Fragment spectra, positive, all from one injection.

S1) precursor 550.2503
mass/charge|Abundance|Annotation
136.0757|1.00|C8H10NO+
223.1076|0.26|C11H15N2O3+
429.2134|0.14|C22H29N4O5+
239.1024|0.13|C11H15N2O4+
312.1549|0.10|C14H22N3O5+
205.0970|0.08|C11H13N2O2+
251.1027|0.07|C12H15N2O4+
137.0790|0.06|
197.1286|0.04|C10H17N2O2+
177.1024|0.04|
60.0446|0.04|
294.1449|0.04|
70.0652|0.04|
447.2241|0.03|
225.1238|0.03|
326.1342|0.03|
188.0708|0.02|
243.1340|0.01|
What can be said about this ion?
Likely formula C25H35N5O9 ([M+H]+, ion C25H36N5O9+). Eluted at 252 s.
Chance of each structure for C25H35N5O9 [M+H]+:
- CC(C)CC(NC(=O)C1CCC(=O)N1)C(=O)NC(CO)C(=O)NC(Cc1ccc(O)cc1)C(=O)NCC(=O)O (in silico), p=12%
- CCC(C)C(NC(=O)C1CCC(=O)N1)C(=O)NC(CO)C(=O)NC(Cc1ccc(O)cc1)C(=O)NCC(=O)O (in silico), p=4%
- not listed, p=84%

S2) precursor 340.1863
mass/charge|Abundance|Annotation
70.0652|1.00|C4H8N+
340.1866|0.93|C16H26N3O5+ (precursor)
86.0964|0.93|C5H12N+
209.0921|0.87|C10H13N2O3+
181.0972|0.82|C9H13N2O2+
132.1019|0.78|C6H14NO2+
299.0916|0.34|
317.1014|0.28|
299.1098|0.22|
84.0807|0.16|C5H10N+
229.1548|0.08|C11H21N2O3+
294.1819|0.08|C15H24N3O3+
166.0863|0.06|C9H12NO2+
193.1335|0.06|C11H17N2O+
227.0785|0.05|
239.0704|0.05|
208.0601|0.05|C10H10NO4+
322.1646|0.04|
What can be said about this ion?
Likely formula C16H25N3O5 ([M+H]+, ion C16H26N3O5+). Eluted at 253 s.
Chance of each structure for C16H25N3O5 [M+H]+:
- CCC(C)C(NC(=O)C1CCC(=O)N1)C(=O)N1CCCC1C(=O)O, p=6%
- CC(C)CC(NC(=O)C1CCCN1C(=O)C1CCC(=O)N1)C(=O)O (in silico), p=3%
- CCC(C)C(NC(=O)C1CCCN1C(=O)C1CCC(=O)N1)C(=O)O (in silico), p=3%
- not listed, p=88%

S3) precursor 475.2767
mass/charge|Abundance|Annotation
257.1494|1.00|C12H21N2O4+
201.1233|0.69|C9H17N2O3+
219.1338|0.17|C9H19N2O4+
301.1392|0.10|C13H21N2O6+
84.0808|0.07|C5H10N+
258.1534|0.07|
70.0652|0.06|C4H8N+
165.1023|0.06|C9H13N2O+
158.1175|0.05|C8H16NO2+
86.0964|0.05|C5H12N+
102.0913|0.04|C5H12NO+
202.1266|0.04|
217.1334|0.04|
136.0756|0.03|
218.1375|0.03|
229.1551|0.03|
183.1129|0.02|
154.0861|0.02|
Annotation?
Likely formula C21H38N4O8 ([M+H]+, ion C21H39N4O8+). Eluted at 254 s.
Chance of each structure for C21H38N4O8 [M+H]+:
- CCC(=O)N(O)CCCCCNC(=O)CCC(=O)N(O)CCCCCNC(=O)CCC(=O)O (in silico), p=13%
- CCC(=O)NCCCCCN(O)C(=O)CCC(=O)NCCCCCN(O)C(=O)CCC(=O)O (in silico), p=3%
- not listed, p=84%

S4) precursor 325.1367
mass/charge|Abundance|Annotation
325.1367|1.00|C13H22N2NaO6+ (precursor)
212.0528|0.55|C7H11NNaO5+
194.0424|0.12|C7H9NNaO4+
183.0586|0.03|
309.0902|0.03|
213.0563|0.02|
154.0839|0.02|C6H13NNaO2+
307.1273|0.02|
70.0650|0.01|
85.0283|0.01|
84.0807|0.01|
229.1546|0.01|
191.0813|0.01|
152.0317|0.01|
304.1433|0.01|
265.1161|0.01|
283.1262|0.01|
64.8986|0.01|
What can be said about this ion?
Likely formula C13H22N2O6 ([M+Na]+, ion C13H22N2NaO6+). Eluted at 256 s.

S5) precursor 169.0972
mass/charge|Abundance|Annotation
169.0970|1.00|C8H13N2O2+ (precursor)
70.0651|0.21|C4H8N+
127.0501|0.04|C5H7N2O2+
152.0705|0.04|C8H10NO2+
141.1022|0.03|C7H13N2O+
128.0705|0.03|C6H10NO2+
125.0709|0.03|C6H9N2O+
98.0600|0.03|C5H8NO+
127.0389|0.03|
124.0757|0.02|C7H10NO+
151.0865|0.02|C8H11N2O+
128.9507|0.02|
129.0657|0.01|C5H9N2O2+
84.0443|0.01|C4H6NO+
124.1121|0.01|
152.0341|0.01|
96.0807|0.01|C6H10N+
72.0443|0.01|C3H6NO+
What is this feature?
Likely formula C8H12N2O2 ([M+H]+, ion C8H13N2O2+). Likely class: Carboxylic acids and derivatives. Eluted at 257 s.
Chance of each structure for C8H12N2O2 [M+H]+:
- Cyclo(-Ala-Pro), CC1N=C(O)C2CCCN2C1=O, p=20%
- 3-methyl-6-prop-2-enylpiperazine-2,5-dione, C=CCC1NC(=O)C(C)NC1=O, p=5%
- not listed, p=75%

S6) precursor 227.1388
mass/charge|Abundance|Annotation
227.1388|1.00|C11H19N2O3+ (precursor)
86.0964|0.14|C5H12N+
209.1285|0.05|C11H17N2O2+
86.0600|0.05|C4H8NO+
185.1285|0.04|C9H17N2O2+
199.1441|0.03|C10H19N2O2+
181.1335|0.03|C10H17N2O+
114.0550|0.03|C5H8NO2+
84.0808|0.02|C5H10N+
185.0922|0.02|C8H13N2O3+
70.0652|0.01|C4H8N+
116.0706|0.01|C5H10NO2+
181.0972|0.01|C9H13N2O2+
210.1318|0.01|
153.1386|0.01|C9H17N2+
186.1318|0.01|
209.0921|0.01|
210.1128|0.01|C11H16NO3+
Identity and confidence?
Likely formula C11H18N2O3 ([M+H]+, ion C11H19N2O3+). Eluted at 258 s.
Chance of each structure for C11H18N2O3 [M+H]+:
- CC(C)CC1NC(=O)C2C(O)CCN2C1=O, p=27%
- cyclo(L-Leu-L-4-Hyp), CC(C)CC1NC(=O)C2CC(O)CN2C1=O, p=12%
- cyclo(2-Hydroxy-Pro-Leu), CC(C)CC1NC(=O)C2(O)CCCN2C1=O, p=9%
- CCC(C)C1NC(=O)C2C(O)CCN2C1=O, p=6%
- CC(C)CC1N=C(O)C2CCC(O)N2C1=O, p=6%
- not listed, p=40%

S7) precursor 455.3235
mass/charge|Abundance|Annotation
229.1546|1.00|C11H21N2O3+
70.0652|0.28|C4H8N+
86.0964|0.10|C5H12N+
199.1804|0.09|C11H23N2O+
230.1583|0.07|
227.1754|0.06|C12H23N2O2+
215.1392|0.04|
116.0707|0.04|
324.1180|0.03|
129.1021|0.02|
84.0806|0.02|
189.0869|0.02|
229.1183|0.02|
110.0712|0.02|
201.1233|0.02|
132.1017|0.02|
286.1398|0.01|
183.1493|0.01|
Best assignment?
The ion is C23H43N4O5+. Eluted at 262 s.

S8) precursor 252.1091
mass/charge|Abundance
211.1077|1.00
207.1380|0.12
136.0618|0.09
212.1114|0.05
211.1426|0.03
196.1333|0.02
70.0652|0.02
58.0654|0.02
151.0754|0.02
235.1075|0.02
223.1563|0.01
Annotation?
No confident match or formula. Eluted at 262 s.

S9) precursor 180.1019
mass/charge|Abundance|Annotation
138.0549|1.00|C7H8NO2+
121.0648|0.76|C8H9O+
180.1018|0.18|C10H14NO2+ (precursor)
139.0582|0.18|
163.0865|0.09|
56.9651|0.08|
138.0912|0.08|C8H12NO+
97.9913|0.07|
135.0916|0.06|
153.1022|0.06|
122.0681|0.03|
162.0912|0.03|
70.0652|0.02|
95.0491|0.02|
94.0651|0.02|
116.0019|0.02|
125.0709|0.02|
162.0550|0.02|
Identity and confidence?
Likely formula C10H13NO2 ([M+H]+, ion C10H14NO2+). Eluted at 264 s.

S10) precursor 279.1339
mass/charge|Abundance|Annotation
175.1230|1.00|C11H15N2+
279.1334|0.63|C14H19N2O4+ (precursor)
234.1125|0.52|C13H16NO3+
148.1120|0.46|C10H14N+
83.0491|0.42|C5H7O+
237.1234|0.34|C12H17N2O3+
120.0808|0.32|C8H10N+
191.1179|0.28|C11H15N2O+
192.1019|0.28|C11H14NO2+
122.0600|0.27|C7H8NO+
134.0964|0.22|C9H12N+
132.0656|0.22|C5H10NO3+
146.0965|0.22|C10H12N+
128.0706|0.19|C6H10NO2+
251.1389|0.19|C13H19N2O3+
82.0651|0.18|C5H8N+
86.0964|0.18|C5H12N+
219.1127|0.18|C12H15N2O2+
Which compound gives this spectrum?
Likely formula C14H18N2O4 ([M+H]+, ion C14H19N2O4+). Eluted at 265 s.

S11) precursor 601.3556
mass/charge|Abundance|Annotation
401.2393|1.00|C18H33N4O6+
201.1232|0.99|C9H17N2O3+
84.0808|0.19|C5H10N+
601.3550|0.19|C27H49N6O9+ (precursor)
183.1128|0.15|C9H15N2O2+
283.1286|0.14|C13H19N2O5+
166.0862|0.12|C9H12NO2+
402.2427|0.11|
301.1392|0.10|C13H21N2O6+
165.1022|0.06|C9H13N2O+
202.1268|0.05|
154.0862|0.05|C8H12NO2+
102.0913|0.04|C5H12NO+
100.0392|0.04|C4H6NO2+
219.1339|0.04|C9H19N2O4+
383.2286|0.03|
319.2336|0.02|C14H31N4O4+
184.0968|0.02|
Identity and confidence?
Neutral formula C27H48N6O9 ([M+H]+); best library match deferrioxamine E, SMILES O=C1CCC(O)=NCCCCCN(O)C(=O)CCC(O)=NCCCCCN(O)C(=O)CCC(O)=NCCCCCN1O. Eluted at 267 s.

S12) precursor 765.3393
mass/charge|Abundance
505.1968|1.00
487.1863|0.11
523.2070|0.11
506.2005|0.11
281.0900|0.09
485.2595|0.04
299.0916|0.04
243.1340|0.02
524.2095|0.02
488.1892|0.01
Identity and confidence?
Unknown. Eluted at 271 s.

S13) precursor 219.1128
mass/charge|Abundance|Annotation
120.0808|1.00|C8H10N+
219.1128|0.95|C12H15N2O2+ (precursor)
191.1178|0.29|C11H15N2O+
102.0913|0.14|
174.0914|0.10|C11H12NO+
84.0808|0.09|C5H10N+
146.0964|0.08|C10H12N+
119.1180|0.07|
159.0917|0.06|C10H11N2+
201.1229|0.05|
160.0757|0.04|C10H10NO+
134.0713|0.04|
177.1024|0.04|
90.0550|0.03|
201.1024|0.03|
138.0547|0.03|
121.0840|0.03|
158.0602|0.02|
Which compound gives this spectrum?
Likely formula C12H14N2O2 ([M+H]+, ion C12H15N2O2+). Eluted at 273 s.
Chance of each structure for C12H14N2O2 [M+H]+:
- Cyclo(L-Phe-Ala), CC1NC(=O)C(Cc2ccccc2)NC1=O, p=31%
- not listed, p=69%

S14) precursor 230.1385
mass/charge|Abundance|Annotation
70.0652|1.00|C4H8N+
184.0964|0.27|C9H14NO3+
132.0655|0.22|C5H10NO3+
116.0706|0.21|C5H10NO2+
230.1375|0.19|C11H20NO4+ (precursor)
86.0964|0.17|C5H12N+
184.1076|0.14|
170.1175|0.11|C9H16NO2+
72.0808|0.11|C4H10N+
71.0685|0.10|
120.0808|0.09|C8H10N+
212.0912|0.07|
186.1057|0.06|
115.0866|0.06|
212.1024|0.05|
211.1075|0.05|
159.0761|0.04|
127.0323|0.04|
Best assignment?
Likely formula C11H19NO4 ([M+H]+, ion C11H20NO4+). Likely class: Carboxylic acids and derivatives. Eluted at 273 s.

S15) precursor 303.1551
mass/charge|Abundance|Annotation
130.0499|1.00|C5H8NO3+
86.0964|0.94|C5H12N+
198.1124|0.58|C10H16NO3+
132.1019|0.44|C6H14NO2+
172.0603|0.20|C7H10NO4+
155.0815|0.14|C7H11N2O2+
257.1495|0.12|C12H21N2O4+
261.1228|0.12|
261.1440|0.11|C11H21N2O5+
243.1338|0.10|C11H19N2O4+
84.0807|0.08|C5H10N+
84.0444|0.08|C4H6NO+
294.1371|0.08|
285.1446|0.07|C13H21N2O5+
86.0600|0.06|C4H8NO+
257.1032|0.05|
69.0700|0.04|C5H9+
262.1269|0.04|
What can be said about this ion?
Likely formula C13H22N2O6 ([M+H]+, ion C13H23N2O6+). Eluted at 273 s.
Chance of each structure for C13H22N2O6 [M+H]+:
- CC(=O)NC(CCC(=O)NC(CC(C)C)C(=O)O)C(=O)O (in silico), p=19%
- not listed, p=81%

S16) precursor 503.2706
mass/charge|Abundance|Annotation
261.1443|1.00|C11H21N2O5+
132.1018|0.39|C6H14NO2+
86.0963|0.30|C5H12N+
374.2285|0.26|C17H32N3O6+
243.1338|0.17|C11H19N2O4+
184.0968|0.13|C9H14NO3+
299.0613|0.12|
201.1233|0.12|C9H17N2O3+
262.1486|0.07|
149.0448|0.07|
244.1172|0.07|C11H18NO5+
70.0651|0.06|C4H8N+
198.1126|0.05|C10H16NO3+
319.2336|0.05|C14H31N4O4+
84.0807|0.05|C5H10N+
401.2392|0.04|C18H33N4O6+
167.0555|0.04|
356.1066|0.04|
Identity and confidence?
Likely formula C22H38N4O9 ([M+H]+, ion C22H39N4O9+). Eluted at 274 s.
Chance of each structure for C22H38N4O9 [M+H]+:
- CC(C)CC(NC(=O)CCC(NC(=O)C(CC(C)C)NC(=O)CCC(N)C(=O)O)C(=O)O)C(=O)O (in silico), p=12%
- not listed, p=88%

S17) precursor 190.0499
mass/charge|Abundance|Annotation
190.0498|1.00|C10H8NO3+ (precursor)
149.0233|0.35|C8H5O3+
162.0549|0.31|C9H8NO2+
150.0266|0.01|
163.0582|0.01|
147.0634|0.01|
86.0600|0.01|
112.0757|0.01|
172.0967|0.01|
Annotation?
The ion is C10H8NO3+. Eluted at 276 s.

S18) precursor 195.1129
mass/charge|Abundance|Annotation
195.1127|1.00|C10H15N2O2+ (precursor)
155.0815|0.28|C7H11N2O2+
177.1022|0.23|C10H13N2O+
149.1074|0.17|C9H13N2+
125.0710|0.07|C6H9N2O+
123.0916|0.04|C7H11N2+
113.9637|0.03|
112.9784|0.02|
70.0652|0.02|C4H8N+
71.9519|0.01|
153.0658|0.01|C7H9N2O2+
178.0862|0.01|C10H12NO2+
148.0756|0.01|
178.1053|0.01|
130.9890|0.01|
150.1107|0.01|
167.0930|0.01|
Best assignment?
The ion is C10H15N2O2+. Eluted at 279 s.

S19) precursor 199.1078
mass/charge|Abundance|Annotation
199.1077|1.00|C9H15N2O3+ (precursor)
181.0972|0.30|C9H13N2O2+
153.1023|0.25|C8H13N2O+
125.0710|0.23|C6H9N2O+
72.0808|0.19|C4H10N+
171.1492|0.19|
70.0652|0.12|C4H8N+
126.1278|0.10|
158.0812|0.09|C7H12NO3+
152.1070|0.08|
154.1227|0.07|
170.1176|0.06|
163.0867|0.05|C9H11N2O+
86.0600|0.05|C4H8NO+
158.1540|0.04|
86.0964|0.04|C5H12N+
84.0444|0.04|C4H6NO+
154.0863|0.03|C8H12NO2+
What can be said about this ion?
Likely formula C9H14N2O3 ([M+H]+, ion C9H15N2O3+). Eluted at 284 s.

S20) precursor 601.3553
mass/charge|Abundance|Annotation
401.2392|1.00|C18H33N4O6+
201.1232|0.98|C9H17N2O3+
601.3549|0.19|C27H49N6O9+ (precursor)
84.0807|0.18|C5H10N+
183.1128|0.15|C9H15N2O2+
283.1286|0.15|C13H19N2O5+
166.0862|0.12|C9H12NO2+
402.2426|0.11|
301.1392|0.09|C13H21N2O6+
165.1022|0.06|C9H13N2O+
154.0862|0.05|C8H12NO2+
202.1268|0.05|
102.0913|0.04|C5H12NO+
219.1338|0.04|C9H19N2O4+
100.0392|0.04|C4H6NO2+
383.2285|0.03|
319.2335|0.02|C14H31N4O4+
483.2453|0.02|C22H35N4O8+
Annotation?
C27H48N6O9, seen as [M+H]+. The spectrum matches deferrioxamine E, O=C1CCC(O)=NCCCCCN(O)C(=O)CCC(O)=NCCCCCN(O)C(=O)CCC(O)=NCCCCCN1O (MSI level 2). Eluted at 289 s.

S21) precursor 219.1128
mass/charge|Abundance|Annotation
219.1127|1.00|C12H15N2O2+ (precursor)
120.0808|0.44|C8H10N+
159.0916|0.36|C10H11N2+
160.0756|0.28|C10H10NO+
177.1023|0.23|C10H13N2O+
201.1023|0.17|C12H13N2O+
191.1179|0.16|C11H15N2O+
102.0913|0.15|
84.0808|0.10|C5H10N+
119.1179|0.08|
201.1223|0.05|
90.0551|0.04|C3H8NO2+
174.0914|0.04|C11H12NO+
146.0962|0.04|C10H12N+
158.0600|0.03|C10H8NO+
148.0392|0.02|C8H6NO2+
161.0790|0.02|
179.0812|0.02|C9H11N2O2+
Best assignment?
The ion is C12H15N2O2+. Eluted at 295 s.

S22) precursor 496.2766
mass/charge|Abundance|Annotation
351.2021|1.00|C17H27N4O4+
266.1135|0.51|C12H16N3O4+
70.0652|0.48|C4H8N+
183.1493|0.34|C10H19N2O+
379.1975|0.11|C18H27N4O5+
352.2056|0.10|
238.1186|0.06|C11H16N3O3+
211.1441|0.05|C11H19N2O2+
328.2231|0.04|
183.0767|0.03|
267.1182|0.03|
156.0768|0.02|
72.0807|0.02|
86.0964|0.02|
110.0712|0.02|
84.0807|0.02|
184.1525|0.02|
118.0861|0.02|
Best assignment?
Likely formula C23H37N5O7 ([M+H]+, ion C23H38N5O7+). Likely class: Polypeptides. Eluted at 296 s.
Chance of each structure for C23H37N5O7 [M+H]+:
- CCC(C)C(NC(=O)C1CCCN1C(=O)CNC(=O)C1CCC(=O)N1)C(=O)NC(C(=O)O)C(C)C (in silico), p=8%
- CC(C)CC(NC(=O)C1CCCN1C(=O)CNC(=O)C1CCC(=O)N1)C(=O)NC(C(=O)O)C(C)C (in silico), p=6%
- not listed, p=86%

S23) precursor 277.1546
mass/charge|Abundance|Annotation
136.0757|1.00|C8H10NO+
277.1544|0.92|C15H21N2O3+ (precursor)
249.1596|0.56|C14H21N2O2+
86.0964|0.50|C5H12N+
231.0875|0.34|
204.1383|0.19|
107.0491|0.14|C7H7O+
171.1127|0.13|C8H15N2O2+
232.1331|0.11|C14H18NO2+
206.0560|0.08|
130.0862|0.07|
213.1234|0.06|
84.0808|0.06|
232.0980|0.04|
137.0791|0.04|
250.1639|0.03|
120.0808|0.03|
259.1438|0.03|
What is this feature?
Level 3: C15H20N2O3 | [M+H]+ | Cyclo(Tyr-Leu) or isomer | CC(C)CC1NC(=O)C(Cc2ccc(O)cc2)NC1=O. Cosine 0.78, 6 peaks. Eluted at 298 s.

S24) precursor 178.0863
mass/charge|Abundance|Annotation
138.0549|1.00|C7H8NO2+
178.0862|0.62|C10H12NO2+ (precursor)
160.0756|0.53|C10H10NO+
136.0618|0.20|
132.0807|0.16|C9H10N+
137.0457|0.07|
106.0651|0.06|C7H8N+
150.0913|0.05|C9H12NO+
80.0494|0.05|C5H6N+
161.0790|0.04|
118.0651|0.04|
136.0756|0.04|
137.0708|0.03|
111.0440|0.03|
120.0807|0.03|
132.0444|0.03|
134.0599|0.03|
133.0759|0.03|
What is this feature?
The ion is C10H12NO2+. Eluted at 301 s.

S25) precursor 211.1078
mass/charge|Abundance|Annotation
211.1083|1.00|C10H15N2O3+ (precursor)
70.0652|0.17|C4H8N+
183.1492|0.04|
86.0600|0.02|C4H8NO+
86.0964|0.01|C5H12N+
114.0550|0.01|C5H8NO2+
114.0914|0.01|C6H12NO+
166.1227|0.01|
171.0765|0.01|C7H11N2O3+
98.0600|0.01|C5H8NO+
194.1177|0.01|
Identity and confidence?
Likely formula C10H14N2O3 ([M+H]+, ion C10H15N2O3+). Eluted at 302 s.
Chance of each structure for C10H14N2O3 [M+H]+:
- Cyclic-Pro-hyp, O=C1C2CC(O)CN2C(=O)C2CCCN12, p=35%
- not listed, p=65%

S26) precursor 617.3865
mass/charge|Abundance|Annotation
243.1336|1.00|C11H19N2O4+
201.1231|0.70|C9H17N2O3+
375.2594|0.54|C17H35N4O5+
257.1493|0.16|C12H21N2O4+
361.2437|0.11|C16H33N4O5+
175.1439|0.11|C8H19N2O2+
443.2500|0.09|
401.2392|0.08|C18H33N4O6+
84.0807|0.07|C5H10N+
376.2622|0.06|
244.1373|0.05|
165.1021|0.04|C9H13N2O+
283.1289|0.04|C13H19N2O5+
144.1019|0.03|C7H14NO2+
202.1266|0.03|
183.1126|0.03|C9H15N2O2+
457.2661|0.02|
102.0912|0.02|C5H12NO+
Annotation?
Level 3: related to the [M+H]+ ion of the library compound, CC(=O)N(O)CCCCNC(=O)CCC(=O)N(O)CCCCCNC(=O)CCC(=O)N(O)CCCCCN, with +C4H6O (+70.0419 Da). Formula C28H52N6O9, [M+H]+. The link is tentative. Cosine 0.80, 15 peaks. Eluted at 305 s.

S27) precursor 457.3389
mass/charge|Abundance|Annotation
86.0964|1.00|C5H12N+
185.1647|0.84|C10H21N2O+
213.1596|0.75|C11H21N2O2+
245.1858|0.70|C12H25N2O3+
199.1804|0.28|C11H23N2O+
227.1752|0.20|C12H23N2O2+
231.1702|0.18|C11H23N2O3+
72.0808|0.17|C4H10N+
201.1233|0.09|C9H17N2O3+
326.2432|0.08|C17H32N3O3+
70.0651|0.08|C4H8N+
257.1486|0.06|C12H21N2O4+
84.0807|0.05|C5H10N+
229.1547|0.05|C11H21N2O3+
69.0699|0.04|C5H9+
186.1681|0.04|
132.1019|0.04|
214.1636|0.03|
Best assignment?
Likely formula C23H44N4O5 ([M+H]+, ion C23H45N4O5+). Eluted at 306 s.

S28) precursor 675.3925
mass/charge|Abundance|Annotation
257.1494|1.00|C12H21N2O4+
201.1233|0.69|C9H17N2O3+
419.2503|0.38|C18H35N4O7+
219.1339|0.25|C9H19N2O4+
401.2393|0.16|C18H33N4O6+
457.2659|0.11|C21H37N4O7+
301.1391|0.09|C13H21N2O6+
375.2601|0.07|C17H35N4O5+
84.0808|0.06|C5H10N+
183.1128|0.06|C9H15N2O2+
258.1531|0.05|
420.2533|0.04|
283.1292|0.04|
165.1024|0.03|
202.1266|0.03|
158.1176|0.03|
458.2682|0.03|
70.0651|0.02|
What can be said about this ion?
Likely formula C30H54N6O11 ([M+H]+, ion C30H55N6O11+). Likely class: Fatty Acyls. Eluted at 311 s.
Chance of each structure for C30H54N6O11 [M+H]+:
- Fulvivirgamide B3, CCC(=O)NCCCCCN(O)C(=O)CCC(=O)NCCCCCN(O)C(=O)CCC(=O)NCCCCCN(O)C(=O)CCC(=O)O, p=23%
- CCC(=O)N(O)CCCCCNC(=O)CCC(=O)N(O)CCCCCNC(=O)CCC(=O)N(O)CCCCCNC(=O)CCC(=O)O (in silico), p=18%
- not listed, p=59%

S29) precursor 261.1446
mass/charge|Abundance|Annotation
132.1019|1.00|C6H14NO2+
86.0964|0.84|C5H12N+
261.1444|0.34|C11H21N2O5+ (precursor)
244.1178|0.28|C11H18NO5+
120.0807|0.22|
198.1124|0.21|C10H16NO3+
130.0499|0.18|C5H8NO3+
70.0652|0.13|
84.0444|0.13|C4H6NO+
136.0757|0.11|
86.0600|0.10|C4H8NO+
233.1283|0.08|
243.1336|0.06|C11H19N2O4+
201.1235|0.04|
84.0808|0.04|
215.1175|0.03|
155.0814|0.03|
133.1048|0.03|
Identity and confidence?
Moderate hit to gamma-Glutamylleucine, CC(C)CC(N=C(O)CCC(N)C(=O)O)C(=O)O; C11H20N2O5 as [M+H]+. The formula is firmer than the structure. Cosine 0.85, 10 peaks. Eluted at 318 s.

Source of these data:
Organism or sample type: Micromonospora chokoriensis
Instrument: Q Exactive
Study design: Micromonospora chokoriensis strains were grown on A1 agar and extracted to look for desferrioxamine and ferrioxamine siderophores.
Medium: A1 agar
Method: Q Exactive
Extract: Bligh and Dyer extraction, lower layer, methanol reconstituted
Data set: Micromonospora DesFerrioxamines
